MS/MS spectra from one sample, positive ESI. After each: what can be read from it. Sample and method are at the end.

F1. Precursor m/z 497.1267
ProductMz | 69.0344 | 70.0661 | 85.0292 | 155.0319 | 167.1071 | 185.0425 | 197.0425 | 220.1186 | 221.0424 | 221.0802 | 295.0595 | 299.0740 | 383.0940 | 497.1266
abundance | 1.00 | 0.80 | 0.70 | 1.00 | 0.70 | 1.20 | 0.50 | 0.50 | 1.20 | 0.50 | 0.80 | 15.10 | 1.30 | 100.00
assignment | C4H5O+ | - | C4H5O2+ | C5H8NaO4+ | C10H15O2+ | C6H10NaO5+ | - | - | C9H10NaO5+ | - | C17H11O5+ | C11H16NaO8+ loss of C9H10O5 | C15H20NaO10+ loss of C5H6O3 | C20H26NaO13+ (precursor)
Interpretation: Likely formula C20H26O13 ([M+Na]+, ion C20H26NaO13+). Class: Tannins. Energy setting: 27.5.

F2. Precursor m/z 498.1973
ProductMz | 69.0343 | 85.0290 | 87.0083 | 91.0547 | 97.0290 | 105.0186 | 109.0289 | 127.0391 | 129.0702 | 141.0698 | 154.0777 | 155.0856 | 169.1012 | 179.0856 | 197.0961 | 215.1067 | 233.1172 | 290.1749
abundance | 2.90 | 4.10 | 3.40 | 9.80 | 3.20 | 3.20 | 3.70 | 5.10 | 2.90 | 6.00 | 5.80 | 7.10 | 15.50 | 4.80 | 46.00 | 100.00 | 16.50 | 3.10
assignment | - | C4H5O2+ | - | C7H7+ | - | - | - | C6H7O3+ | - | C11H9+ | - | C12H11+ | C13H13+ | C14H11+ | C14H13O+ | C14H15O2+ | C14H17O3+ | -
Interpretation: Likely formula C23H28O11 ([M+NH4]+, ion C23H32NO11+). Energy setting: 27.5.

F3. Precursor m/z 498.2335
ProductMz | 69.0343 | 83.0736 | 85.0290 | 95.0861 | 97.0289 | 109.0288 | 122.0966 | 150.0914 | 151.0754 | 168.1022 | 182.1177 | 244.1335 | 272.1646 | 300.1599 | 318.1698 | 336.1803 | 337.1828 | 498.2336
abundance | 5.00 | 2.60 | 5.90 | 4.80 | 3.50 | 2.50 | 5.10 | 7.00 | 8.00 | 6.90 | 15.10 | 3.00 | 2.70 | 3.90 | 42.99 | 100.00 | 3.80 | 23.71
assignment | C4H5O+ | - | C4H5O2+ | C7H11+ | - | - | C8H12N+ | C9H12NO+ | C9H11O2+ | C9H14NO2+ | C10H16NO2+ | - | - | - | C18H24NO4+ loss of C6H12O6 | C18H26NO5+ loss of C6H10O5 | - | C24H36NO10+ (precursor)
Interpretation: Likely formula C24H35NO10 ([M+H]+, ion C24H36NO10+). Energy setting: 27.5.

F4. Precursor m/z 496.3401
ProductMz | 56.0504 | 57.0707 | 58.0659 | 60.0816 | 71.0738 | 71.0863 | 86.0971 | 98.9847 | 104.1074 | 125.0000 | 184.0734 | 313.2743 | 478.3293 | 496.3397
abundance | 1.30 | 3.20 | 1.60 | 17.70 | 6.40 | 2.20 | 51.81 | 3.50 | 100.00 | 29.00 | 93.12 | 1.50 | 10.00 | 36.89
assignment | - | - | - | C3H10N+ | - | - | C5H12N+ | - | C5H14NO+ | C2H6O4P+ | C5H15NO4P+ | - | C24H49NO6P+ loss of H2O | C24H51NO7P+ (precursor)
Interpretation: Fragments are those of a lysophosphatidylcholine. Mass fits LPC 16:0, C24H50NO7P, as [M+H]+. Energy setting: 27.5.

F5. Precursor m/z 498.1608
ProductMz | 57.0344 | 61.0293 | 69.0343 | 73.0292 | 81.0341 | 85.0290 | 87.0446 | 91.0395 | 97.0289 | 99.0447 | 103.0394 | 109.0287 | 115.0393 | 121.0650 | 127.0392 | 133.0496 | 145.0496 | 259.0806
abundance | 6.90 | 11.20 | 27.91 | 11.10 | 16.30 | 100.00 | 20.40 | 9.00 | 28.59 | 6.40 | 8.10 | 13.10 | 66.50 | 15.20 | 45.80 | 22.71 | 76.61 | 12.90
assignment | C3H5O+ | C2H5O2+ | C4H5O+ | C3H5O2+ | C5H5O+ | C4H5O2+ | C4H7O2+ | C3H7O3+ | C5H5O2+ | C5H7O2+ | C4H7O3+ | C6H5O2+ | C5H7O3+ | C8H9O+ | C6H7O3+ | C5H9O4+ | C6H9O4+ | C11H15O7+
Interpretation: Likely formula C22H24O12 ([M+NH4]+, ion C22H28NO12+). Energy setting: 27.5.

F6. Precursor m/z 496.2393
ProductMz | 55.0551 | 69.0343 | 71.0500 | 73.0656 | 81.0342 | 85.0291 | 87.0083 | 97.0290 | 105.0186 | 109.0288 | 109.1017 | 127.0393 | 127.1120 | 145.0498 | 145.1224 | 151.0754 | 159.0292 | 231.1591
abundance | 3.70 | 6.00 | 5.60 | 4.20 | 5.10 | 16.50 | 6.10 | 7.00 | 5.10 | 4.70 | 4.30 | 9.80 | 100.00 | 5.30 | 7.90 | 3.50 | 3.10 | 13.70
assignment | - | C4H5O+ | C4H7O+ | C4H9O+ | C5H5O+ | C4H5O2+ | C3H3O3+ | C5H5O2+ | C3H5O4+ | C6H5O2+ | C8H13+ | C6H7O3+ | C8H15O+ | C6H9O4+ | C8H17O2+ | - | - | C12H23O4+
Interpretation: Likely formula C21H34O12 ([M+NH4]+, ion C21H38NO12+). Energy setting: 27.5.

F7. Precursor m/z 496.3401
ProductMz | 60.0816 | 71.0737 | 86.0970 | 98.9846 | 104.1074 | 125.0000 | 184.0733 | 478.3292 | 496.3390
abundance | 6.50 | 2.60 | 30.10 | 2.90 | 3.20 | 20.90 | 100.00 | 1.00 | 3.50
assignment | C3H10N+ | - | C5H12N+ | - | - | C2H6O4P+ | C5H15NO4P+ | - | C24H51NO7P+ (precursor)
Interpretation: Lipid: LPC 16:0 (C24H50NO7P, [M+H]+). Energy setting: 27.5.

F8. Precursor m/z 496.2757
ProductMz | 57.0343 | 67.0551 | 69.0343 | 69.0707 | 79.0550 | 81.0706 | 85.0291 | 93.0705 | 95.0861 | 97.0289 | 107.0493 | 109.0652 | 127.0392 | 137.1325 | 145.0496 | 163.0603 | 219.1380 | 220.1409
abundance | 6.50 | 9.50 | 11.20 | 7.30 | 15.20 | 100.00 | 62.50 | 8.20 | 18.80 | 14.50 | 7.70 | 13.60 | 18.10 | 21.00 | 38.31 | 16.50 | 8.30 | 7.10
assignment | C3H5O+ | C5H7+ | C4H5O+ | C5H9+ | C6H7+ | C6H9+ | C4H5O2+ | C7H9+ | C7H11+ | C5H5O2+ | C7H7O+ | C7H9O+ | C6H7O3+ | C10H17+ | C6H9O4+ | C6H11O5+ | C14H19O2+ | -
Interpretation: Likely formula C22H38O11 ([M+NH4]+, ion C22H42NO11+). Energy setting: 27.5.
Chance of each structure for C22H38O11 [M+NH4]+: 0.12 Jasminoside N, CC(C)=CCCC(C)=CCOC1OC(COC2OC(CO)C(O)C(O)C2O)C(O)C(O)C1O | 0.09 C=CC(C)(CCC=C(C)C)OC1OC(CO)C(OC2OC(CO)C(O)C(O)C2O)C(O)C1O | 0.06 CC(C)=CCCC(C)=CCOC1OC(CO)C(OC2OC(CO)C(O)C(O)C2O)C(O)C1O | 0.03 C=CC(C)(CCC=C(C)C)OC1OC(COC2OC(CO)C(O)C(O)C2O)C(O)C(O)C1O (in silico) | 0.70 none of these

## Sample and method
Source given for the study: Stemona japonica
Instrument: Q Exactive
Title: Reference metabolome of Stemona japonica, several tissues, redundant spectra removed
